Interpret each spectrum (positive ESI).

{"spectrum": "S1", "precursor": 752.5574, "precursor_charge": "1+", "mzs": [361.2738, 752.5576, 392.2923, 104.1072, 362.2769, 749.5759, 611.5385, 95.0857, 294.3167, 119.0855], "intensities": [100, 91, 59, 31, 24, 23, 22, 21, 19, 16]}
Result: [M+H]+ of PE O-38:5, C43H78NO7P. Confidence 0.93. Retention time: 20.7 min.
Assigned peaks: 95.0857 C7H11+; 104.1072 C5H14NO+; 119.0855 C9H11+; 361.2738 C23H37O3+; 392.2923 C20H43NO4P+; 611.5385 C41H71O3+; 752.5576 C43H79NO7P+ (precursor)

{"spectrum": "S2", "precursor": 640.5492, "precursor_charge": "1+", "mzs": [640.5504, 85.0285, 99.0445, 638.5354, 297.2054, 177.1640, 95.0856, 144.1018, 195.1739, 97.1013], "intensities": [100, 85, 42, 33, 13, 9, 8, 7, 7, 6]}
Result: Formula only (level 4): ion C38H74NO6+; adduct uncertain. Retention time: 20.7 min.
Assigned peaks: 85.0285 C4H5O2+; 95.0856 C7H11+; 97.1013 C7H13+; 99.0445 C5H7O2+; 177.1640 C13H21+; 195.1739 C13H23O+; 297.2054 C17H29O4+; 640.5504 C38H74NO6+ (precursor)

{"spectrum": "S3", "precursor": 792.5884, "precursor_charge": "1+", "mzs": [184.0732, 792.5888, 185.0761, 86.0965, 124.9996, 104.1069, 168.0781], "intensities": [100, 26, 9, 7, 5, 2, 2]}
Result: ether phosphatidylcholine; PC O-38:6; C46H82NO7P; [M+H]+. Retention time: 20.0 min.
Assigned peaks: 86.0965 C5H12N+; 124.9996 C2H6O4P+; 792.5888 C46H83NO7P+ (precursor)

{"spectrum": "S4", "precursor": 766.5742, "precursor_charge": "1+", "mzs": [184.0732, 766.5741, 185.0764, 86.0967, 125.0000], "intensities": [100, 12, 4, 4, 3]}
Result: Lipid: PC O-36:5 (C44H80NO7P, [M+H]+). Retention time: 20.6 min.

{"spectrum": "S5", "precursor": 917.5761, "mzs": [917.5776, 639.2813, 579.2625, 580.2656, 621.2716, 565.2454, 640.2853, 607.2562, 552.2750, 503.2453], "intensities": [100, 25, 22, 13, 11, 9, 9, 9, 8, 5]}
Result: No confident match or formula. Retention time: 20.3 min.

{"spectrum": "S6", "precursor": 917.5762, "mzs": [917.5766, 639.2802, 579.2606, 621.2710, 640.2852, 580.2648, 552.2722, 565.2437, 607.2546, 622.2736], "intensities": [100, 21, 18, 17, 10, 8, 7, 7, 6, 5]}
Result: Unknown. Retention time: 19.8 min.

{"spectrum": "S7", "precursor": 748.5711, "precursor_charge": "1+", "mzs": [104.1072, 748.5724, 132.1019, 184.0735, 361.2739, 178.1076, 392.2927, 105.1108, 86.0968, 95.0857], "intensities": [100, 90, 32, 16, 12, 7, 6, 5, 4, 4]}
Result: Tentative composition C44H78NO8+. Retention time: 20.7 min.
Assigned peaks: 104.1072 C5H14NO+; 132.1019 C6H14NO2+; 178.1076 C7H16NO4+; 361.2739 C23H37O3+; 748.5724 C44H78NO8+ (precursor)

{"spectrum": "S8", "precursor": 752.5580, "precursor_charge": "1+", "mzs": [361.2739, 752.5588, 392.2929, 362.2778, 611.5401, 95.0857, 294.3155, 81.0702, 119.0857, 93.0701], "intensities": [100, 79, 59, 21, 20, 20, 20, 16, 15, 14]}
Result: C43H79NO7P+; most likely C43H78NO7P as [M+H]+. No structure assigned. Likely class: Glycerophospholipids. Confidence 0.99. Retention time: 20.2 min.
Assigned peaks: 81.0702 C6H9+; 93.0701 C7H9+; 95.0857 C7H11+; 119.0857 C9H11+; 294.3155 C20H40N+; 361.2739 C23H37O3+; 392.2929 C20H43NO4P+; 611.5401 C41H71O3+; 752.5588 C43H79NO7P+ (precursor)

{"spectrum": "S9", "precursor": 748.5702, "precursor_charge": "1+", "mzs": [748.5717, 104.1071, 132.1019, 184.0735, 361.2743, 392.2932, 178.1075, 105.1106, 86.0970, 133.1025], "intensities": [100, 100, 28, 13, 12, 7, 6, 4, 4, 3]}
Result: Tentative composition C44H78NO8+. Retention time: 20.7 min.
Assigned peaks: 86.0970 C5H12N+; 104.1071 C5H14NO+; 132.1019 C6H14NO2+; 178.1075 C7H16NO4+; 361.2743 C23H37O3+; 748.5717 C44H78NO8+ (precursor)

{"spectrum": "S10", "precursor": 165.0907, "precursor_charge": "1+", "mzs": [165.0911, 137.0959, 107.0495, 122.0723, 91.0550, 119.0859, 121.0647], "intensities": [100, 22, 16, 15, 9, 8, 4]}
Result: Composition C10H13O2+; not identified further. Possibly formed in the source. Confidence 1.00. Retention time: 20.2 min.
Assigned peaks: 91.0550 C7H7+ (loss of C3H6O2); 107.0495 C7H7O+ (loss of C3H6O); 119.0859 C9H11+ (loss of CH2O2); 121.0647 C8H9O+ (loss of C2H4O); 122.0723 C8H10O+•; 137.0959 C9H13O+ (loss of CO); 165.0911 C10H13O2+ (precursor)

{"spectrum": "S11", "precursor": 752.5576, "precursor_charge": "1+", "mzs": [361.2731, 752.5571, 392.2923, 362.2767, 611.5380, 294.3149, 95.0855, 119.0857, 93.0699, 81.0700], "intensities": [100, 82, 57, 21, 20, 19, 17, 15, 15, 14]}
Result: Composition C43H79NO7P+; not identified further. Confidence 1.00. Retention time: 19.7 min.
Assigned peaks: 81.0700 C6H9+; 93.0699 C7H9+; 95.0855 C7H11+; 119.0857 C9H11+; 294.3149 C20H40N+; 361.2731 C23H37O3+; 392.2923 C20H43NO4P+; 611.5380 C41H71O3+; 752.5571 C43H79NO7P+ (precursor)

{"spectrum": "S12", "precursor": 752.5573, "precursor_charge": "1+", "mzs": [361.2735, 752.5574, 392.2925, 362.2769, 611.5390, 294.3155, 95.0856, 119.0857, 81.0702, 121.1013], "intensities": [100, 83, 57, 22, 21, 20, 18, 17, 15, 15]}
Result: C43H79NO7P+; most likely C43H78NO7P as [M+H]+. No structure assigned. Likely class: Glycerophospholipids. Confidence 0.99. Retention time: 20.4 min.
Assigned peaks: 81.0702 C6H9+; 95.0856 C7H11+; 119.0857 C9H11+; 121.1013 C9H13+; 294.3155 C20H40N+; 361.2735 C23H37O3+; 392.2925 C20H43NO4P+; 611.5390 C41H71O3+; 752.5574 C43H79NO7P+ (precursor)

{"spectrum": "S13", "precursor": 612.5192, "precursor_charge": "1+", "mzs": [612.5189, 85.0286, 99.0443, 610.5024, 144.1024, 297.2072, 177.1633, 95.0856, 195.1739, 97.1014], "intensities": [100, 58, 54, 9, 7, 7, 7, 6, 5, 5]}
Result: The ion is best explained as C36H70NO6+. Retention time: 20.2 min.
Assigned peaks: 85.0286 C4H5O2+; 95.0856 C7H11+; 97.1014 C7H13+; 99.0443 C5H7O2+; 177.1633 C13H21+; 195.1739 C13H23O+; 612.5189 C36H70NO6+ (precursor)

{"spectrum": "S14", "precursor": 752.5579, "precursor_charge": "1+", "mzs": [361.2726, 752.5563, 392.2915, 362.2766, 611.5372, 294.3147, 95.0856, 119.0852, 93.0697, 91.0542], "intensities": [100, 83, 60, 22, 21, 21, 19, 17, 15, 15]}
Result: Composition C43H79NO7P+; not identified further. Confidence 1.00. Retention time: 20.0 min.
Assigned peaks: 91.0542 C7H7+; 93.0697 C7H9+; 95.0856 C7H11+; 119.0852 C9H11+; 294.3147 C20H40N+; 361.2726 C23H37O3+; 392.2915 C20H43NO4P+; 752.5563 C43H79NO7P+ (precursor)

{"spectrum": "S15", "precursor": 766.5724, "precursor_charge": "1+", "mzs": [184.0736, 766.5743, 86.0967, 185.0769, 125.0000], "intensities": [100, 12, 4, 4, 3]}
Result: Level 3: PC O-36:5 | C44H80NO7P | [M+H]+. Retention time: 20.5 min.
Assigned peaks: 86.0967 C5H12N+; 766.5743 C44H81NO7P+ (precursor)

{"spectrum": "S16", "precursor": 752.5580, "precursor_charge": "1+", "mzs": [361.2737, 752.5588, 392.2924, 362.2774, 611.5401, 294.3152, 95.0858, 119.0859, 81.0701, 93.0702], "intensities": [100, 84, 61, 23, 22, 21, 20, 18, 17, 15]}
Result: C43H79NO7P+; most likely C43H78NO7P as [M+H]+. No structure assigned. Confidence 0.99. Retention time: 20.2 min.
Assigned peaks: 81.0701 C6H9+; 93.0702 C7H9+; 95.0858 C7H11+; 119.0859 C9H11+; 294.3152 C20H40N+; 361.2737 C23H37O3+; 392.2924 C20H43NO4P+; 611.5401 C41H71O3+; 752.5588 C43H79NO7P+ (precursor)

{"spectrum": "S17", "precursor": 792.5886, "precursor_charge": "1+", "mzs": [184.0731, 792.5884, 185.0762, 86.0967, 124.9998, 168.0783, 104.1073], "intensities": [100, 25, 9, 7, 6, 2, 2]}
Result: [M+H]+ of PC O-38:6, C46H82NO7P (rule-based lipid annotation). Retention time: 20.0 min.
Assigned peaks: 86.0967 C5H12N+; 124.9998 C2H6O4P+; 792.5884 C46H83NO7P+ (precursor)

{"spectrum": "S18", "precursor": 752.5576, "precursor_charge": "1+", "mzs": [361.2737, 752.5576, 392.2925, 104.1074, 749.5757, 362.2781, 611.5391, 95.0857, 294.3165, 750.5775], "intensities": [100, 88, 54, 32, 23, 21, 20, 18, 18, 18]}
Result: [M+H]+ of PE O-38:5, C43H78NO7P. Confidence 0.93. Retention time: 20.7 min.
Assigned peaks: 95.0857 C7H11+; 104.1074 C5H14NO+; 361.2737 C23H37O3+; 392.2925 C20H43NO4P+; 611.5391 C41H71O3+; 752.5576 C43H79NO7P+ (precursor)

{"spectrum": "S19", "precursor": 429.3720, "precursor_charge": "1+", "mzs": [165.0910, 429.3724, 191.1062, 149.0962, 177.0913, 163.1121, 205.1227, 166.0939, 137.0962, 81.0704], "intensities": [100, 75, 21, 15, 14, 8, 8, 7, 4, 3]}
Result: Composition C29H49O2+; not identified further. Confidence 0.98. Retention time: 20.2 min.
Assigned peaks: 149.0962 C10H13O+; 163.1121 C11H15O+; 165.0910 C10H13O2+; 177.0913 C11H13O2+; 191.1062 C12H15O2+; 205.1227 C13H17O2+; 429.3724 C29H49O2+ (precursor)

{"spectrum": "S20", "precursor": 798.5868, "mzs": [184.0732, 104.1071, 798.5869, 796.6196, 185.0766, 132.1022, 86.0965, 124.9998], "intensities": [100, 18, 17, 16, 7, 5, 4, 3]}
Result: Unassigned. Retention time: 20.7 min.

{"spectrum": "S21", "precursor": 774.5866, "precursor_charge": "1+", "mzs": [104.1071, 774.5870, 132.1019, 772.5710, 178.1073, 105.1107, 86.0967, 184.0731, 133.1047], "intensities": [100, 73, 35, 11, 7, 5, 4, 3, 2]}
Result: Tentative composition C46H80NO8+. Retention time: 20.8 min.
Assigned peaks: 86.0967 C5H12N+; 104.1071 C5H14NO+; 132.1019 C6H14NO2+; 178.1073 C7H16NO4+; 774.5870 C46H80NO8+ (precursor)

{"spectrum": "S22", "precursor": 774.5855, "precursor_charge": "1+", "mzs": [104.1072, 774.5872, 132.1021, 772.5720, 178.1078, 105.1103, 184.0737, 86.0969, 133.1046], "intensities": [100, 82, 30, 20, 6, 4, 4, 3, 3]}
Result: Tentative composition C46H80NO8+. Retention time: 20.7 min.
Assigned peaks: 104.1072 C5H14NO+; 132.1021 C6H14NO2+; 178.1078 C7H16NO4+; 774.5872 C46H80NO8+ (precursor)

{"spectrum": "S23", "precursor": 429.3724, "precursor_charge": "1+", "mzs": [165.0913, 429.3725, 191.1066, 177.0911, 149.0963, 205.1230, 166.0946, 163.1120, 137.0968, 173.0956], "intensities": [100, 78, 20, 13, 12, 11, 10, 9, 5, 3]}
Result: Composition C29H49O2+; not identified further. Confidence 0.98. Retention time: 20.2 min.
Assigned peaks: 137.0968 C9H13O+; 149.0963 C10H13O+; 163.1120 C11H15O+; 165.0913 C10H13O2+; 177.0911 C11H13O2+; 191.1066 C12H15O2+; 205.1230 C13H17O2+; 429.3725 C29H49O2+ (precursor)
Ranked candidates for C29H48O2 [M+H]+: Cc1c(C)c2c(c(C)c1O)CCC(C)(C=CCC(C)CCCC(C)CCCC(C)C)O2: 0.26; something else: 0.74

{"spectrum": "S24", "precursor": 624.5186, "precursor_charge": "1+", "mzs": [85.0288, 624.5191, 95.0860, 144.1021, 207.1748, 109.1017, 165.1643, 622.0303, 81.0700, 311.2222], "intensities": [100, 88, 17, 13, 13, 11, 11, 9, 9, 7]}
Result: The ion is best explained as C37H70NO6+. Retention time: 20.6 min.
Assigned peaks: 81.0700 C6H9+; 85.0288 C4H5O2+; 95.0860 C7H11+; 109.1017 C8H13+; 165.1643 C12H21+; 207.1748 C14H23O+; 311.2222 C18H31O4+; 624.5191 C37H70NO6+ (precursor)

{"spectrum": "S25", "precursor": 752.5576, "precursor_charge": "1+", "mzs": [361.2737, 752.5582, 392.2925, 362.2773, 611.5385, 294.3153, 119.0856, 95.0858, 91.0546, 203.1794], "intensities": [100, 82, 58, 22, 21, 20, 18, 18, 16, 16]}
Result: C43H79NO7P+; most likely C43H78NO7P as [M+H]+. No structure assigned. Confidence 0.99. Retention time: 20.5 min.
Assigned peaks: 91.0546 C7H7+; 95.0858 C7H11+; 119.0856 C9H11+; 203.1794 C15H23+; 294.3153 C20H40N+; 361.2737 C23H37O3+; 392.2925 C20H43NO4P+; 611.5385 C41H71O3+; 752.5582 C43H79NO7P+ (precursor)

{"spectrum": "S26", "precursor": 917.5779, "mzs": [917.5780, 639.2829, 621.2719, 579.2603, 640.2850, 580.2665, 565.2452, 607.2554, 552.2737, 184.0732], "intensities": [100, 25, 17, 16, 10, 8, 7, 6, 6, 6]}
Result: Unknown. Retention time: 19.8 min.

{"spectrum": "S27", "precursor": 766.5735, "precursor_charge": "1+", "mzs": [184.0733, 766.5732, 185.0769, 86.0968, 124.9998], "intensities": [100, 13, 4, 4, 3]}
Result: Lipid: PC O-36:5 (C44H80NO7P, [M+H]+). Retention time: 20.3 min.

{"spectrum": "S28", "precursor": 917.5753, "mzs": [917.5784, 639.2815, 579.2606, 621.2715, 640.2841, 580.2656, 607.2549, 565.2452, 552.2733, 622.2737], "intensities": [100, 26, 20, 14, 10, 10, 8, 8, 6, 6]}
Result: No annotation. Retention time: 20.1 min.

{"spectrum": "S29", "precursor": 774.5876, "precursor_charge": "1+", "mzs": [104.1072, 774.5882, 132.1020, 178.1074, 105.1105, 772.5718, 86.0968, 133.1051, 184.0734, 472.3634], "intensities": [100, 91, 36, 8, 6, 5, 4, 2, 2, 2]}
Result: Tentative composition C46H80NO8+. Retention time: 20.8 min.
Assigned peaks: 86.0968 C5H12N+; 104.1072 C5H14NO+; 132.1020 C6H14NO2+; 178.1074 C7H16NO4+; 774.5882 C46H80NO8+ (precursor)

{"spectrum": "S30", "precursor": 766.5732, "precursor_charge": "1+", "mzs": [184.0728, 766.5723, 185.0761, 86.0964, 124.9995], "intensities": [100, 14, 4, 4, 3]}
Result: ether phosphatidylcholine; PC O-36:5; C44H80NO7P; [M+H]+. Retention time: 20.0 min.

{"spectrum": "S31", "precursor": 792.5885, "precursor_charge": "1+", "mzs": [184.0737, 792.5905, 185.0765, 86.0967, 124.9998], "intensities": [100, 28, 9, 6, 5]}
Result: ether phosphatidylcholine; PC O-38:6; C46H82NO7P; [M+H]+. Sum composition; the individual chains are not resolved. Retention time: 20.2 min.
Assigned peaks: 86.0967 C5H12N+; 124.9998 C2H6O4P+; 792.5905 C46H83NO7P+ (precursor)

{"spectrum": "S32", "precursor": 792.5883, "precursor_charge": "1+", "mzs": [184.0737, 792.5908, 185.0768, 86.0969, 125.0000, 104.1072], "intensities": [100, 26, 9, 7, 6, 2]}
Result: Lipid: PC O-38:6 (C46H82NO7P, [M+H]+). Sum composition; the individual chains are not resolved. Retention time: 20.3 min.
Assigned peaks: 86.0969 C5H12N+; 125.0000 C2H6O4P+; 792.5908 C46H83NO7P+ (precursor)

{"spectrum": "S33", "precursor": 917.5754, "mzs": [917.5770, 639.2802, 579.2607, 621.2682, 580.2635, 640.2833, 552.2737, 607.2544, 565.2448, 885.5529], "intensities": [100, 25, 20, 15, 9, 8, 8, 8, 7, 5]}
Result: Unknown. Retention time: 20.1 min.

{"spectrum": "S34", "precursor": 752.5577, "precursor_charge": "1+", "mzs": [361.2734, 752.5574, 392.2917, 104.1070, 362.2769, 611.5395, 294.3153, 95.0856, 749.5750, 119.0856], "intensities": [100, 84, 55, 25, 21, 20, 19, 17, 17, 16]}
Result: [M+H]+ of PE O-38:5, C43H78NO7P. Confidence 0.92. Retention time: 20.7 min.
Assigned peaks: 95.0856 C7H11+; 104.1070 C5H14NO+; 119.0856 C9H11+; 294.3153 C20H40N+; 361.2734 C23H37O3+; 392.2917 C20H43NO4P+; 611.5395 C41H71O3+; 752.5574 C43H79NO7P+ (precursor)

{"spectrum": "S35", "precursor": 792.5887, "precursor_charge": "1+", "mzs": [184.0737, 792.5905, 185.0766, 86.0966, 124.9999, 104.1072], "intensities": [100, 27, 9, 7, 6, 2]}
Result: Level 3: PC O-38:6 | C46H82NO7P | [M+H]+. Only the total of carbons and double bonds is known. Retention time: 20.2 min.
Assigned peaks: 86.0966 C5H12N+; 124.9999 C2H6O4P+; 792.5905 C46H83NO7P+ (precursor)

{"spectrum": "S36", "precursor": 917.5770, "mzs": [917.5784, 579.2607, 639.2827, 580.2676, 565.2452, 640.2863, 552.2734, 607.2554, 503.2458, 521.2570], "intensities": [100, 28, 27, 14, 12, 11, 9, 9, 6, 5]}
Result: No confident match or formula. Retention time: 20.8 min.

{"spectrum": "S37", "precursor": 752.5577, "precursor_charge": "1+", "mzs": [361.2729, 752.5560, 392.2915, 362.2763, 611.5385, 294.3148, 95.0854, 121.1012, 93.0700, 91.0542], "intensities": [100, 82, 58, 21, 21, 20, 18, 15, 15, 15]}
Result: Composition C43H79NO7P+; not identified further. Likely class: Glycerophospholipids. Confidence 1.00. Retention time: 20.0 min.
Assigned peaks: 91.0542 C7H7+; 93.0700 C7H9+; 95.0854 C7H11+; 121.1012 C9H13+; 294.3148 C20H40N+; 361.2729 C23H37O3+; 392.2915 C20H43NO4P+; 611.5385 C41H71O3+; 752.5560 C43H79NO7P+ (precursor)

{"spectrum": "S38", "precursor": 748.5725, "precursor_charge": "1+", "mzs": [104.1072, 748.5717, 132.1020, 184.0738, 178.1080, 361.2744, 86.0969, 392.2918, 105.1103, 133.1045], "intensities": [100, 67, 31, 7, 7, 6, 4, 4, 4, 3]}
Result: Tentative composition C44H78NO8+. Retention time: 20.9 min.
Assigned peaks: 104.1072 C5H14NO+; 132.1020 C6H14NO2+; 178.1080 C7H16NO4+; 361.2744 C23H37O3+; 748.5717 C44H78NO8+ (precursor)

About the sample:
Species: Orbicella faveolata
Mass spectrometer: impact II
Preparation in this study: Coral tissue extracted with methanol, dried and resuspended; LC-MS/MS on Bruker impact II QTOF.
This injection: material: coral tissue extract; setting: ECA; health: healthy (SCTLD absent); time: Winter
Data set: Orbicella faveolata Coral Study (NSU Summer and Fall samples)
